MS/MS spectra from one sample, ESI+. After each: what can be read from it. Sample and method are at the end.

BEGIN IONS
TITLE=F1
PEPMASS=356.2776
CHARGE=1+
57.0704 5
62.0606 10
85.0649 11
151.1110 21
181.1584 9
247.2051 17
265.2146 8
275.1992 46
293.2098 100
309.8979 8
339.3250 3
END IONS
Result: Ion formula C20H38NO4+; adduct and structure open. tR 23.1 min.
Peaks:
- m/z 293.2098 C18H29O3+ loss of C2H9NO
- m/z 275.1992 C18H27O2+ loss of C2H11NO2
- m/z 247.2051 C17H27O+
- m/z 181.1584 C12H21O+
- m/z 151.1110 C10H15O+
- m/z 85.0649 C5H9O+
- m/z 62.0606 C2H8NO+
- m/z 57.0704 C4H9+

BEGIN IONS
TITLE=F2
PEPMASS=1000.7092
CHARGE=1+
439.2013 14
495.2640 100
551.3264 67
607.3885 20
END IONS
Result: Not annotated. tR 23.2 min.

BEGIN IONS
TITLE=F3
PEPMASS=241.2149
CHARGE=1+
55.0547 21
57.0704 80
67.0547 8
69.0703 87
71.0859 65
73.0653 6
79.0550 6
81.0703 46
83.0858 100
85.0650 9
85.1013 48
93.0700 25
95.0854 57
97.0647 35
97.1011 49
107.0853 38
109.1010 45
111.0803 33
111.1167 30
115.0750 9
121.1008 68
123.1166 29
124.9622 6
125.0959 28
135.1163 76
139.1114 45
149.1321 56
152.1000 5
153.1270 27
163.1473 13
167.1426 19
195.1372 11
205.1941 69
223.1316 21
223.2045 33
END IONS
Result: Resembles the [M+H-H2O]+ spectrum of 16-hydroxypalmitic acid (O=C(O)CCCCCCCCCCCCCCCO, m/z 255.2319); the precursor differs by -CH2. (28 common, 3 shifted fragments) Ion formula C15H29O2+. tR 23.2 min.
Peaks:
- m/z 223.2045 C15H27O+ loss of H2O
- m/z 205.1941 C15H25+ loss of 2 H2O
- m/z 167.1426 C11H19O+ loss of C4H10O
- m/z 163.1473 C12H19+ loss of C3H10O2
- m/z 153.1270 C10H17O+ loss of C5H12O
- m/z 139.1114 C9H15O+
- m/z 125.0959 C8H13O+
- m/z 123.1166 C9H15+
- m/z 121.1008 C9H13+
- m/z 115.0750 C6H11O2+
- m/z 111.1167 C8H15+
- m/z 111.0803 C7H11O+
- m/z 109.1010 C8H13+
- m/z 107.0853 C8H11+
- m/z 97.1011 C7H13+
- m/z 97.0647 C6H9O+
- m/z 95.0854 C7H11+
- m/z 93.0700 C7H9+
- m/z 85.1013 C6H13+
- m/z 85.0650 C5H9O+
- m/z 83.0858 C6H11+
- m/z 81.0703 C6H9+
- m/z 79.0550 C6H7+
- m/z 73.0653 C4H9O+
- m/z 71.0859 C5H11+
- m/z 69.0703 C5H9+
- m/z 67.0547 C5H7+
- m/z 57.0704 C4H9+
- m/z 55.0547 C4H7+

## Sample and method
Organism: Lutibacter flavus
Mass spectrometer: Q Exactive Plus
Preparation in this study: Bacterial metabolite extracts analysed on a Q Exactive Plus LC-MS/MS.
Run details: material: bacterial metabolite extract; setting: Wadden Sea isolate
Data set: microbeMASST submission MPI Bremen
